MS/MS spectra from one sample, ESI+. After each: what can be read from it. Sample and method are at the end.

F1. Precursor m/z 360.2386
Weak (≤ 10 %): 324.2511 / 324.2176 / 137.1328 / 109.1013 [C8H13+] / 107.0857 [C8H11+] / 95.0856 [C7H11+] / 81.0702 [C6H9+] | Medium (10–40 %): 342.2642 / 223.1696 [C14H23O2+ (loss of C4H11NO4)] / 102.0551 [C4H8NO2+] | Strong (> 40 %): 120.0657 [C4H10NO3+]
Annotation?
Level 3: related to FA 13:1 amide of threonine, with +CH2O2 (+46.0055 Da). Formula C18H33NO6, [M+H]+. The link is tentative. It comes off at 4.3 min.

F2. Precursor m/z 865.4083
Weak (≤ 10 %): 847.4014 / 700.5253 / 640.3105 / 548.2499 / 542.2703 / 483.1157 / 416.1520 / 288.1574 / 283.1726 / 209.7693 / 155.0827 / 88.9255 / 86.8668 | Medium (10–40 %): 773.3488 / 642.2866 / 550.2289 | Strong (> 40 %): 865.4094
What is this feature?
Unassigned. It comes off at 4.4 min.

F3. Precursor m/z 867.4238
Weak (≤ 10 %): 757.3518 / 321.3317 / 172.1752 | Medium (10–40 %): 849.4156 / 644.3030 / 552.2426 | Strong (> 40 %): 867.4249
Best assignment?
No confident match or formula. It comes off at 4.4 min.

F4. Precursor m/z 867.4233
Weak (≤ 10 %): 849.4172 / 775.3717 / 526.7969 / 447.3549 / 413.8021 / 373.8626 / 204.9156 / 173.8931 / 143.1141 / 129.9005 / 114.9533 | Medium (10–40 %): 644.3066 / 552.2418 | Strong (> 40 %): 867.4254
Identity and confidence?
Unassigned. It comes off at 4.5 min.

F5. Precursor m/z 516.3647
Weak (≤ 10 %): 356.2804 [C20H38NO4+ (loss of C6H12N2O3)] / 323.0912 / 244.1303 / 226.1191 [C10H16N3O3+] / 208.1079 [C10H14N3O2+] / 112.8500 / 101.0710 [C4H9N2O+] / 91.9060 / 91.9007 | Medium (10–40 %): 384.2742 [C21H38NO5+ (loss of C5H12N2O2)] / 254.2485 [C16H32NO+] / 84.0446 [C4H6NO+] | Strong (> 40 %): 516.3641 [precursor] / 133.0972 [C5H13N2O2+] / 116.0706 [C5H10NO2+] / 115.0867 [C5H11N2O+] / 102.0551 [C4H8NO2+]
What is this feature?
C26H50N3O7+; most likely C26H49N3O7 as [M+H]+. No structure assigned. Estimated probability 0.98. It comes off at 4.6 min.

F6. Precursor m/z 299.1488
Weak (≤ 10 %): 119.0855 [C9H11+ (loss of C6H12O6)] / 109.1012 [C8H13+ (loss of C7H10O6)] / 103.0391 [C4H7O3+ (loss of C11H16O3)] / 99.0441 [C5H7O2+] / 97.1013 / 95.0856 [C7H11+] / 87.0442 [C4H7O2+] / 85.1013 [C6H13+] / 83.0857 [C6H11+] / 81.0701 [C6H9+] | Medium (10–40 %): 165.0759 [C6H13O5+ (loss of C9H10O)] / 147.0653 [C6H11O4+ (loss of C9H12O2)] / 111.0441 [C6H7O2+ (loss of C9H16O4)] / 85.0285 [C4H5O2+] / 83.0493 [C5H7O+] | Strong (> 40 %): 135.0804 [C9H11O+ (loss of C6H12O5)] / 129.0546 [C6H9O3+ (loss of C9H14O3)] / 107.0856 [C8H11+ (loss of C7H12O6)]
What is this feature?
C15H23O6+; most likely C15H22O6 as [M+H]+. No structure assigned. Estimated probability 0.97. It comes off at 4.8 min.
Possible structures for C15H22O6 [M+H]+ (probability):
Cc1ccc(C2OCC(O)C(C(O)C(O)CO)O2)cc1C (10%)
Cc1ccc(C2OC(CO)C(O)C(C(O)CO)O2)cc1C (8%)
Cc1ccc(C2OCC(O)C(C(O)C(O)CO)O2)c(C)c1 (6%)
other (76%)

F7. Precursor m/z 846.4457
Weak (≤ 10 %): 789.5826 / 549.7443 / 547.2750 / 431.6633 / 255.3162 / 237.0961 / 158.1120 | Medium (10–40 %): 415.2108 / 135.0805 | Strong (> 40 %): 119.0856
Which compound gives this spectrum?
Not annotated. It comes off at 4.9 min.

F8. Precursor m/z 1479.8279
Weak (≤ 10 %): 268.2632 [C17H34NO+] / 247.1076 [C13H15N2O3+] / 243.1133 [C14H15N2O2+] / 231.0977 [C9H15N2O5+] / 129.0658 [C5H9N2O2+] | Medium (10–40 %): 249.1607 [C14H21N2O2+] / 227.1221 / 198.1245 [C9H16N3O2+] / 141.1022 [C7H13N2O+] / 137.0793 / 102.0551 [C4H8NO2+] / 101.0712 [C4H9N2O+] / 96.0809 [C6H10N+] / 86.0967 [C5H12N+] | Strong (> 40 %): 226.1192 [C10H16N3O3+] / 136.0757 [C8H10NO+] / 115.0867 [C5H11N2O+] / 84.0447 [C4H6NO+]
Identity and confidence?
The ion is C73H115N12O20+. Another ion of the same compound would help confirm this. Estimated probability 0.93. It comes off at 5.0 min.

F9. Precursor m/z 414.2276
Weak (≤ 10 %): 263.1281 [C15H19O4+ (loss of C9H13NO)] / 261.1124 / 133.0650 / 107.0856 [C8H11+] / 85.0286 / 83.0494 [C5H7O+] | Medium (10–40 %): 135.0805 [C9H11O+] / 111.0442 [C6H7O2+] | Strong (> 40 %): 119.0857 [C9H11+]
Best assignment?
The ion is C24H32NO5+. Estimated probability 0.96. It comes off at 5.2 min.

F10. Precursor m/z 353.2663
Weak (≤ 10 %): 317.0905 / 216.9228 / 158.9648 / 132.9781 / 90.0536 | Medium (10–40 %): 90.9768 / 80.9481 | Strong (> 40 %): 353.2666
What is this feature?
Unassigned. It comes off at 5.4 min.

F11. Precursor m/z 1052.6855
Weak (≤ 10 %): 554.3554 / 132.1025 [C6H14NO2+] | Medium (10–40 %): 685.4482 / 481.3293 / 441.2725 / 368.2441 / 350.2329 / 340.2488 / 328.1874 / 245.1862 [C12H25N2O3+] / 229.1185 [C10H17N2O4+] / 227.1758 [C12H23N2O2+] / 201.1229 [C9H17N2O3+] / 199.1807 [C11H23N2O+] / 102.0551 [C4H8NO2+] / 91.9042 / 84.0445 [C4H6NO+] | Strong (> 40 %): 86.0966 [C5H12N+]
Best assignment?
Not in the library, but it fragments like Surfactin B (CC(C)CCCCCCCCC1CC(=O)NC(CCC(=O)O)C(=O)NC(CC(C)C)C(=O)NC(CC(C)C)C(=O)NC(C(C)C)C(=O)NC(CC(=O)O)C(=O)NC(CC(C)C)C(=O)NC(CC(C)C)C(=O)O1) offset by +30.0106 = +CH2O. Ion C53H94N7O14+, neutral C53H93N7O14. The link is tentative. It comes off at 5.4 min.

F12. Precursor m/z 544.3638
Weak (≤ 10 %): 527.3387 / 281.1393 / 147.1173 / 147.0656 / 133.1014 / 129.0547 [C6H9O3+] / 111.0442 / 107.0854 [C8H11+] / 83.0494 | Medium (10–40 %): 247.2056 [C17H27O+] / 231.2109 [C17H27+] / 135.0805 [C9H11O+] | Strong (> 40 %): 119.0857 [C9H11+]
What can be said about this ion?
C32H50NO6+; most likely C32H46O6 as [M+NH4]+. No structure assigned. Estimated probability 0.90. It comes off at 5.6 min.

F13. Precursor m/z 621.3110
Weak (≤ 10 %): 243.1739 [C17H23O+] / 175.0157 [C6H8O4P+] / 141.0698 [C11H9+] / 91.9059 | Medium (10–40 %): 565.2531 / 433.1547 [C19H31O7P2+ (loss of C14H20)] / 397.0607 [C17H19O7P2+] / 335.1771 [C19H28O3P+] / 271.2068 [C19H27O+] / 241.0618 [C11H14O4P+] / 215.1431 [C15H19O+] / 159.0806 [C11H11O+] / 147.1165 [C11H15+] | Strong (> 40 %): 621.3118 [precursor] / 509.1859 [C25H35O7P2+ (loss of C8H16)] / 453.1235 [C21H27O7P2+ (loss of C12H24)] / 279.1143 [C15H20O3P+] / 223.0521 [C11H12O3P+]
Identity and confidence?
C33H51O7P2+; most likely C33H50O7P2 as [M+H]+. No structure assigned. Estimated probability 0.94. It comes off at 5.9 min.
Possible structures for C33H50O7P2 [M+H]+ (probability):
CC(C)(C)c1ccc(OP2OCC3(CO2)COP(=O)(Oc2ccc(C(C)(C)C)cc2C(C)(C)C)OC3)c(C(C)(C)C)c1 (30%)
CC(C)(C)c1ccc(OP2(=O)OCC3(CO2)COP(=O)(c2ccc(C(C)(C)C)cc2C(C)(C)C)OC3)c(C(C)(C)C)c1 (in silico) (4%)
other (66%)

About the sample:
Species: Bacillus subtilis
Mass spectrometer: Q Exactive
Title: Bacillus-Fungus interaction IV
